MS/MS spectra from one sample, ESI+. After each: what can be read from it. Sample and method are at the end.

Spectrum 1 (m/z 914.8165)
"93.0697","10" C7H9+; "95.0854","37" C7H11+; "97.1011","13" C7H13+; "109.1012","27" C8H13+; "121.1013","21" C9H13+; "123.1170","15" C9H15+; "135.1170","18" C10H15+; "149.1327","11" C11H17+; "263.2374","17" C18H31O+; "265.2532","14" C18H33O+; "589.5201","18" C38H69O4+; "591.5362","23" C38H71O4+; "599.5048","20" C39H67O4+; "601.5197","44" C39H69O4+; "603.5356","14" C39H71O4+; "615.5355","70" C40H71O4+; "617.5510","100" C40H73O4+; "627.5356","28" C41H71O4+
-> [M+NH4]+ of TG 55:4, C58H104O6 (rule-based lipid annotation). Observed at 28.1 min.

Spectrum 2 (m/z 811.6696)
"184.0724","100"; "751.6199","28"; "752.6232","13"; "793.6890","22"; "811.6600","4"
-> Lipid: SM 42:3;O2 (C47H91N2O6P, [M+H]+). Only the total of carbons and double bonds is known. Observed at 22.6 min.

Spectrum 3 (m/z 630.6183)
"250.2536","12" C17H32N+; "252.2694","4"; "262.2534","100" C18H32N+; "264.2688","31" C18H34N+; "280.2639","20" C18H34NO+; "282.2796","6" C18H36NO+; "612.6089","3"
-> [M+H-H2O]+ of Cer 42:2;O2, C42H81NO3 (rule-based lipid annotation). Observed at 24.6 min.

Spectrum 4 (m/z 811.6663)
"124.9999","4"; "184.0736","100" C5H15NO4P+; "185.0772","22"; "186.0780","11"
-> Lipid: SM 42:3;O2 (C47H91N2O6P, [M+H]+). Observed at 19.4 min.

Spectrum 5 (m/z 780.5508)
"146.9821","86" C2H5NaO4P+; "184.0737","41"; "465.2385","6" C23H39NaO6P+; "575.5042","47"; "597.4859","100"; "721.4790","29" C39H71NaO8P+ loss of C3H9N; "780.5529","9" C42H80NNaO8P+ precursor
-> Ion C42H80NNaO8P+, likely [M+Na]+ of C42H80NO8P; structure open. (p = 0.96). Observed at 19.3 min.

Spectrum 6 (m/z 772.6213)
"184.0730","100" C5H15NO4P+; "185.0376","6"; "629.5686","3"; "630.5735","11"; "631.5797","30" C38H80O4P+
-> ether phosphatidylcholine; PC O-36:2; C44H86NO7P; [M+H]+. Observed at 21.7 min.

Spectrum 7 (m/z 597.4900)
"93.0699","5" C7H9+; "95.0855","10" C7H11+; "107.0857","5" C8H11+; "109.1014","7" C8H13+; "119.0858","3" C9H11+; "121.1015","9" C9H13+; "123.1171","5" C9H15+; "133.1016","5" C10H13+; "135.1172","8" C10H15+; "147.1174","4" C11H15+; "149.1329","5" C11H17+; "161.1330","4" C12H17+; "163.1486","3" C12H19+; "175.1487","3" C13H19+; "261.2221","10" C18H29O+; "263.2377","8" C18H31O+; "317.2483","3" C21H33O2+; "597.4893","100" C39H65O4+ precursor
-> The ion is C39H65O4+. Class: Glycerolipids. (p = 0.99). Observed at 26.9 min.

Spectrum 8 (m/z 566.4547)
"104.1070","100" C5H14NO+; "125.0000","3"; "184.0738","19" C5H15NO4P+; "566.4549","61" C30H65NO6P+ precursor
-> The ion is C30H65NO6P+. (p = 1.00). Observed at 14.8 min.

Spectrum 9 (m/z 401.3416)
"95.0855","5" C7H11+; "97.0647","22" C6H9O+; "149.0963","6" C10H13O+; "175.1122","4" C12H15O+; "177.1277","34" C12H17O+; "203.1434","4" C14H19O+; "207.2110","7" C15H27+; "215.1434","5"; "229.1590","5" C16H21O+; "253.1953","4"; "257.1906","8" C18H25O+; "271.2060","9" C19H27O+; "287.2743","5" C21H35+; "311.2948","10"; "325.2901","4" C24H37+ loss of C3H8O2; "365.3209","19" C27H41+ loss of 2 H2O; "383.3315","100" C27H43O+ loss of H2O; "401.3420","88" C27H45O2+ precursor
-> Tentative: 7-alpha-hydroxy-4-cholesten-3-one (C27H44O2, [M+H]+), CC(C)CCCC(C)C1CCC2C3C(O)CC4=CC(=O)CCC4(C)C3CCC12C, or a close isomer. The spectrum does not separate it from 7alpha-Hydroxy-4-cholesten-3-one (CC(C)CCCC(C)C1CCC2C3C(O)C=C4CC(=O)CCC4(C)C3CCC12C). Compound class: Lipids and lipid-like molecules > Steroids and steroid derivatives. Observed at 11.5 min.

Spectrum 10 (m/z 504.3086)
"95.0853","4" C7H11+; "163.0158","5" C5H8O4P+; "216.0639","3"; "289.2528","5" C20H33O+; "332.2953","11" C22H38NO+; "363.2903","100" C23H39O3+; "445.2721","23" C23H42O6P+ loss of C2H5NO
-> lysophosphatidylethanolamine; LPE 20:3; C25H46NO7P; [M+H]+. Observed at 7.5 min.

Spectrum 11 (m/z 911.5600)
"283.0196","100" C6H13NaO9P+; "629.5516","25"; "651.5334","13"; "911.5632","10" C47H85NaO13P+ precursor
-> Lipid PI 38:3 (C47H85O13P, [M+Na]+); chains and positions are not fixed. (p = 0.96). Observed at 17.9 min.

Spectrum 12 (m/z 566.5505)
"282.2797","100" C18H36NO+; "283.2829","8"; "300.2904","31" C18H38NO2+; "310.3112","67" C20H40NO+; "311.3166","5"; "328.3216","19" C20H42NO2+
-> Ion C36H72NO3+, likely [M+H]+ of C36H71NO3; structure open. (p = 0.99). Observed at 23.5 min.
Structure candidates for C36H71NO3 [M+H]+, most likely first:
  N-hexadecanoyl-N-(2-hydroxyethyl)octadecanamide, CCCCCCCCCCCCCCCCCC(=O)N(CCO)C(=O)CCCCCCCCCCCCCCC 6%
  CCCCCCCCCCCCCCCCCC(=O)NCCOC(=O)CCCCCCCCCCCCCCC (in silico) 3%
  CCCCCCCCCCCCCCCCCC(=O)OCCNC(=O)CCCCCCCCCCCCCCC (in silico) 3%
  none of these 88%

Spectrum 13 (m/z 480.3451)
"104.1070","22" C5H14NO+; "125.0001","2" C2H6O4P+; "181.0264","6" C5H10O5P+; "184.0738","7" C5H15NO4P+; "240.1001","10" C8H19NO5P+; "339.2898","3" C21H39O3+; "480.3457","100" C24H51NO6P+ precursor
-> Ion C24H51NO6P+, likely [M+H]+ of C24H50NO6P; structure open. Class: Glycerophospholipids. (p = 0.96). Observed at 8.2 min.

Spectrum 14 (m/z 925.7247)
"95.0855","2" C7H11+; "263.2375","2" C18H31O+; "327.2299","2" C20H32NaO2+; "337.2747","4" C21H37O3+; "573.4882","2"; "599.5049","10" C39H67O4+; "600.5085","3"; "601.5203","2"; "621.4869","14"; "622.4904","4"; "623.5042","10"; "624.5069","3"; "643.4709","4"; "645.4864","22"; "646.4905","7"; "647.5027","4"; "669.4855","2" C43H66NaO4+; "925.7277","100" C59H98NaO6+ precursor
-> Ion C59H98NaO6+, likely [M+Na]+ of C59H98O6; structure open. (p = 0.95). Observed at 26.8 min.

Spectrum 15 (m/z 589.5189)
"93.0697","13" C7H9+; "95.0853","69" C7H11+; "97.1010","22" C7H13+; "107.0855","12" C8H11+; "109.1012","43" C8H13+; "111.1168","10" C8H15+; "121.1012","27" C9H13+; "123.1169","25" C9H15+; "133.1014","7" C10H13+; "135.1170","27" C10H15+; "137.1327","14" C10H17+; "149.1326","14" C11H17+; "151.1484","8" C11H19+; "163.1485","8" C12H19+; "251.2374","6" C17H31O+; "263.2373","18" C18H31O+; "265.2528","7" C18H33O+; "589.5200","100" C38H69O4+ precursor
-> The ion is C38H69O4+. Class: Glycerolipids. (p = 0.99). Observed at 28.0 min.

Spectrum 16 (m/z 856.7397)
"93.0698","19" C7H9+; "95.0854","48" C7H11+; "107.0856","20" C8H11+; "109.1012","31" C8H13+; "121.1014","30" C9H13+; "123.1170","23" C9H15+; "133.1014","14" C10H13+; "135.1170","28" C10H15+; "147.1171","12" C11H15+; "149.1327","17" C11H17+; "261.2217","26" C18H29O+; "263.2375","23" C18H31O+; "337.2743","17" C21H37O3+; "559.4727","100" C36H63O4+; "561.4887","97" C36H65O4+; "585.4883","12" C38H65O4+; "597.4886","65" C39H65O4+; "599.5045","25" C39H67O4+
-> [M+NH4]+ of TG 51:5, C54H94O6 (rule-based lipid annotation). Observed at 26.7 min.

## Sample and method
Source: Homo sapiens
Acquired on: LTQ Velos ETD
Material: blood plasma
Method: LC-MS/MS lipidomics, positive mode
Clinical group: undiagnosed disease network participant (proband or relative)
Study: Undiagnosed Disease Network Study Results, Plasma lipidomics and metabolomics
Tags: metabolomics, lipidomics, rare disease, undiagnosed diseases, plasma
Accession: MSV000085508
